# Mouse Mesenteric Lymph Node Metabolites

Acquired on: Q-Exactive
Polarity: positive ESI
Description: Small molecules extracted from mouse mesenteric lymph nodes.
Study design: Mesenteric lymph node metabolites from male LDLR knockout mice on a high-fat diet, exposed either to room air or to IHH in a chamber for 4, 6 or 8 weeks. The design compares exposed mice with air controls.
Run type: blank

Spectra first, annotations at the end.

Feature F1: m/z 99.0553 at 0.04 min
55.055:12;
56.037:33;
56.050:7 (C3H6N+);
57.034:6 (C3H5O+);
57.045:23 (C2H5N2+);
58.029:13 (C2H4NO+);
71.050:7;
72.045:59 (C3H6NO+);
79.055:5;
81.070:14;
83.024:7 (C3H3N2O+);
83.086:11;
85.041:5 (C3H5N2O+);
99.055:100 (C4H7N2O+ precursor)
Feature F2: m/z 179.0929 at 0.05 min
95.060:23 (C5H7N2+);
137.082:100 (C6H9N4+);
138.087:9;
179.093:12 (C8H11N4O+ precursor)
Feature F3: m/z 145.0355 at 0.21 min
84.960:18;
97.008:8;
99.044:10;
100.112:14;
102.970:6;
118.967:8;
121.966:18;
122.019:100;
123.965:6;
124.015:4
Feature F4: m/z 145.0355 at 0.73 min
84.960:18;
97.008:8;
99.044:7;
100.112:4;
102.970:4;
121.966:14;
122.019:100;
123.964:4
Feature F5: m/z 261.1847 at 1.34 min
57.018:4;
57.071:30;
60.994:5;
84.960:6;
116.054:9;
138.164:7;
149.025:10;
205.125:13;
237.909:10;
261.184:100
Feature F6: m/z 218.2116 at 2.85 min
57.071:1 (C4H9+);
70.066:3;
71.086:1 (C5H11+);
88.076:9;
92.016:1;
102.092:2;
106.086:7;
154.944:1;
172.955:6;
190.966:3;
194.931:1;
194.947:5;
194.988:1;
200.202:7 (C12H26NO+);
203.147:4;
210.164:1;
218.212:100 (C12H28NO2+ precursor)
Feature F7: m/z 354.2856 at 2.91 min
52.044:4;
59.050:100 (C3H7O+);
117.092:47 (C6H13O2+);
149.156:6;
175.135:19 (C9H19O3+);
242.867:6;
283.142:5;
296.006:5;
308.904:21;
309.231:29 (C15H33O6+);
309.904:7;
331.921:7
Feature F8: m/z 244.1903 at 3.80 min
57.071:5 (C4H9+);
81.071:6 (C6H9+);
83.086:6 (C6H11+);
84.960:6;
88.076:5 (C4H10NO+);
95.087:12 (C7H11+);
107.087:6 (C8H11+);
121.102:5 (C9H13+);
163.150:17 (C12H19+);
180.175:30 (C12H22N+);
181.161:4;
181.181:4;
208.172:5 (C13H22NO+);
226.180:100 (C13H24NO2+);
226.220:17;
227.188:19;
240.913:6
Feature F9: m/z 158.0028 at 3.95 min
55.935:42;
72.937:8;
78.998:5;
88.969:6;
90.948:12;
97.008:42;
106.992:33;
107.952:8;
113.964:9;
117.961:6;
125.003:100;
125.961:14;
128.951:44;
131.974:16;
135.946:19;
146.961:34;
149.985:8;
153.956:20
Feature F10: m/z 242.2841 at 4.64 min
57.070:24 (C4H9+);
71.086:31 (C5H11+);
95.861:2;
105.059:3;
130.160:7 (C8H20N+);
131.976:6;
177.982:3;
242.284:100 (C16H36N+ precursor)
Feature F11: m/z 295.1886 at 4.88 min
57.070:38 (C4H9+);
67.055:5 (C5H7+);
83.086:15 (C6H11+);
84.960:5;
85.029:96 (C4H5O2+);
90.977:4;
95.086:10 (C7H11+);
101.024:37 (C4H5O3+);
109.102:5 (C8H13+);
133.103:18 (C10H13+);
135.118:4 (C10H15+);
137.062:7 (C8H9O2+);
139.114:20 (C9H15O+);
161.098:7 (C11H13O+);
165.056:7 (C9H9O3+);
175.114:20 (C12H15O+);
179.109:7 (C11H15O2+);
193.123:36 (C12H17O2+);
203.110:18;
204.113:5;
204.936:8;
221.117:100 (C13H17O3+);
222.124:18;
232.928:39;
239.132:25;
250.943:27;
274.218:4
Feature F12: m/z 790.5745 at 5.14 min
57.034:9 (C3H5O+);
57.071:12 (C4H9+);
59.050:89 (C3H7O+);
67.055:11 (C5H7+);
69.071:10 (C5H9+);
71.086:9 (C5H11+);
81.070:15 (C6H9+);
83.086:10 (C6H11+);
85.102:4 (C6H13+);
86.096:17 (C5H12N+);
95.086:19 (C7H11+);
97.102:11 (C7H13+);
109.102:8 (C8H13+);
111.117:5 (C8H15+);
117.091:40 (C6H13O2+);
120.968:11 (C2H2O4P+);
125.001:6 (C2H6O4P+);
164.010:8 (C4H7NO4P+);
175.136:14;
184.074:100 (C5H15NO4P+);
185.080:11;
339.292:7 (C21H39O3+);
605.551:28 (C39H73O4+);
651.536:15
Feature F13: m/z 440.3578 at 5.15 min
57.071:34 (C4H9+);
59.050:17 (C3H7O+);
71.086:46 (C5H11+);
74.974:5;
81.070:5 (C6H9+);
83.086:7 (C6H11+);
85.101:54 (C6H13+);
87.044:80 (C4H7O2+);
89.060:100 (C4H9O2+);
90.064:5;
108.088:5;
111.097:4;
117.092:7 (C6H13O2+);
133.086:71 (C6H13O3+);
141.165:5 (C10H21+);
155.012:6;
177.115:25;
183.044:23;
283.179:27;
313.278:9;
314.281:9;
375.108:6;
394.428:6;
423.338:18
Feature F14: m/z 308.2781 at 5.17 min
57.070:41 (C4H9+);
69.070:5 (C5H9+);
71.086:60 (C5H11+);
83.086:5 (C6H11+);
85.101:65 (C6H13+);
89.060:100;
107.071:4 (C4H11O3+);
133.086:28;
151.097:95 (C6H15O4+);
152.101:5;
291.252:22 (C16H35O4+);
292.259:8
Feature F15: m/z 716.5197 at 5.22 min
57.070:5 (C4H9+);
67.055:6 (C5H7+);
69.070:6 (C5H9+);
71.086:5 (C5H11+);
81.070:12 (C6H9+);
83.086:6 (C6H11+);
86.097:9 (C5H12N+);
95.086:11 (C7H11+);
109.101:8 (C8H13+);
125.002:4 (C2H6O4P+);
184.074:100 (C5H15NO4P+);
575.504:18 (C37H67O4+);
576.506:11;
577.519:7 (C37H69O4+)
Feature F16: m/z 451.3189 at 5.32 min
57.034:7 (C3H5O+);
57.070:12 (C4H9+);
67.055:5 (C5H7+);
69.070:14 (C5H9+);
71.086:10 (C5H11+);
75.044:11 (C3H7O2+);
81.070:11 (C6H9+);
83.086:17 (C6H11+);
95.086:14 (C7H11+);
97.102:18 (C7H13+);
98.984:100 (H4O4P+);
109.103:7 (C8H13+);
111.118:11 (C8H15+);
127.016:86 (C2H8O4P+);
155.011:11;
183.045:10;
447.350:5
Feature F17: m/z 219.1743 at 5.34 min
57.070:22 (C4H9+);
81.071:1 (C6H9+);
119.087:1 (C9H11+);
135.083:2;
161.134:1 (C12H17+);
163.112:6 (C11H15O+);
177.129:1 (C12H17O+);
203.143:5 (C14H19O+);
219.174:100 (C15H23O+ precursor)
Feature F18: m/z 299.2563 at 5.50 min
55.055:17 (C4H7+);
57.034:12 (C3H5O+);
57.070:57 (C4H9+);
67.055:16 (C5H7+);
69.070:95 (C5H9+);
71.086:49 (C5H11+);
81.070:73 (C6H9+);
83.086:72 (C6H11+);
85.066:12 (C5H9O+);
85.102:15 (C6H13+);
95.086:88 (C7H11+);
97.101:83 (C7H13+);
99.081:28 (C6H11O+);
109.102:63 (C8H13+);
111.118:29 (C8H15+);
113.097:11 (C7H13O+);
121.102:12 (C9H13+);
123.118:33 (C9H15+);
133.101:100 (C10H13+);
135.118:16 (C10H15+);
137.134:14 (C10H17+);
147.119:31 (C11H15+);
149.134:12 (C11H17+);
173.133:81;
175.150:12;
245.230:30;
255.214:14;
263.239:25 (C18H31O+)
Feature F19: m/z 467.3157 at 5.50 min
57.070:15 (C4H9+);
71.086:14 (C5H11+);
81.070:5 (C6H9+);
83.086:5 (C6H11+);
85.101:8 (C6H13+);
89.060:6 (C4H9O2+);
95.086:8 (C7H11+);
98.984:23 (H4O4P+);
109.101:5 (C8H13+);
127.015:14 (C2H8O4P+);
155.010:46 (C3H8O5P+);
183.042:100 (C5H12O5P+);
184.045:6;
184.076:8;
341.305:49 (C21H41O3+);
342.308:14
Feature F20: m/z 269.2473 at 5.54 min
55.055:12 (C4H7+);
57.034:14 (C3H5O+);
57.070:23 (C4H9+);
67.055:13 (C5H7+);
69.070:21 (C5H9+);
71.050:4 (C4H7O+);
71.086:9 (C5H11+);
81.070:31 (C6H9+);
83.086:15 (C6H11+);
85.066:18 (C5H9O+);
85.101:6 (C6H13+);
93.071:8 (C7H9+);
95.086:34 (C7H11+);
97.101:14 (C7H13+);
99.081:3 (C6H11O+);
107.087:8 (C8H11+);
109.101:23 (C8H13+);
111.118:4 (C8H15+);
113.097:4 (C7H13O+);
120.081:2;
121.103:8 (C9H13+);
123.118:9 (C9H15+);
135.119:8 (C10H15+);
137.134:4 (C10H17+);
149.134:8;
151.150:3 (C11H19+);
163.149:4;
269.247:100 (C17H33O2+ precursor)

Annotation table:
F1 (99.0553): The ion is C4H7N2O+.
Candidates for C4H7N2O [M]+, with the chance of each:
- 4,5-dimethyl-1,2,4-oxadiazol-4-ium, Cc1onc[n+]1C, p=12%
- 3,5-dimethyloxadiazol-3-ium, Cc1c[n+](C)no1, p=10%
- 3,5-dimethyl-1,3,4-oxadiazol-3-ium, Cc1n[n+](C)co1, p=6%
- 2,3-dimethyl-1,3,4-oxadiazol-3-ium, Cc1ocn[n+]1C, p=5%
- Cc1nc[n+](C)o1 (in silico), p=3%
- something else, p=64%
F2 (179.0929): Likely formula C8H10N4O ([M+H]+, ion C8H11N4O+).
F3 (145.0355): No confident match or formula.
F4 (145.0355): No confident match or formula.
F5 (261.1847): No confident match or formula.
F6 (218.2116): The ion is C12H28NO2+.
F7 (354.2856): Likely formula C17H36O6 ([M+NH4]+, ion C17H40NO6+). Class: Organooxygen compounds.
Candidates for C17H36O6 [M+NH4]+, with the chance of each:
- CCOCC(C)OCC(C)OCC(C)OCC(C)OCC(C)O, p=46%
- CCOC(C)COC(C)COC(C)COC(C)COC(C)CO, p=29%
- something else, p=25%
F8 (244.1903): Likely formula C13H25NO3 ([M+H]+, ion C13H26NO3+).
Candidates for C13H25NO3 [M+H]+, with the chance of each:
- 13-amino-13-oxotridecanoic acid, NC(=O)CCCCCCCCCCCC(=O)O (in silico), p=21%
- something else, p=79%
F9 (158.0028): Unknown.
F10 (242.2841): The ion is C16H36N+.
F11 (295.1886): The ion is C17H27O4+.
F12 (790.5745): [M+H]+ of PC O-38:7, C46H80NO7P (rule-based lipid annotation). Only the total of carbons and double bonds is known.
F13 (440.3578): The ion is C22H50NO7+.
F14 (308.2781): Likely formula C16H34O4 ([M+NH4]+, ion C16H38NO4+).
Candidates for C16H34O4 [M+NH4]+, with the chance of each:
- 2-[2-(2-decoxyethoxy)ethoxy]ethanol, CCCCCCCCCCOCCOCCOCCO, p=49%
- 2-[2-[2-(8-methylnonoxy)ethoxy]ethoxy]ethanol, CC(C)CCCCCCCOCCOCCOCCO, p=14%
- 2-[2-[2-(3-methylnonoxy)ethoxy]ethoxy]ethanol, CCCCCCC(C)CCOCCOCCOCCO, p=6%
- 2-[2-[2-(7-methylnonoxy)ethoxy]ethoxy]ethanol, CCC(C)CCCCCCOCCOCCOCCO, p=4%
- something else, p=27%
F15 (716.5197): The ion is C39H75NO8P+. Class: Glycerophospholipids.
F16 (451.3189): Likely formula C23H47O6P ([M+H]+, ion C23H48O6P+). Class: Glycerophospholipids.
Candidates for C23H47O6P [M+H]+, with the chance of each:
- CCCCCCCCC=CCCCCCCCCOCC(O)COP(=O)(O)OCC (in silico), p=13%
- something else, p=87%
F17 (219.1743): Likely formula C15H22O ([M+H]+, ion C15H23O+).
Candidates, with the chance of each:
- 3,5-Di-tert-butylbenzaldehyde, CC(C)(C)c1cc(C=O)cc(C(C)(C)C)c1 as [M+H]+, p=35%
- 3,5-Di-tert-butyl-4-hydroxybenzyl alcohol, CC(C)(C)c1cc(CO)cc(C(C)(C)C)c1O as [M+H-H2O]+, p=8%
- something else, p=57%
F18 (299.2563): The ion is C18H35O3+.
F19 (467.3157): Likely formula C23H47O7P ([M+H]+, ion C23H48O7P+).
Candidates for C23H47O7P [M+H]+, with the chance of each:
- CCCCCCCCCCCCCCCCCC(=O)OCC(O)COP(=O)(O)OCC (in silico), p=14%
- CCCCCCCCCCCCCCCCCC(=O)OCC(O)COP(=O)(OC)OC (in silico), p=8%
- something else, p=78%
F20 (269.2473): The ion is C17H33O2+.
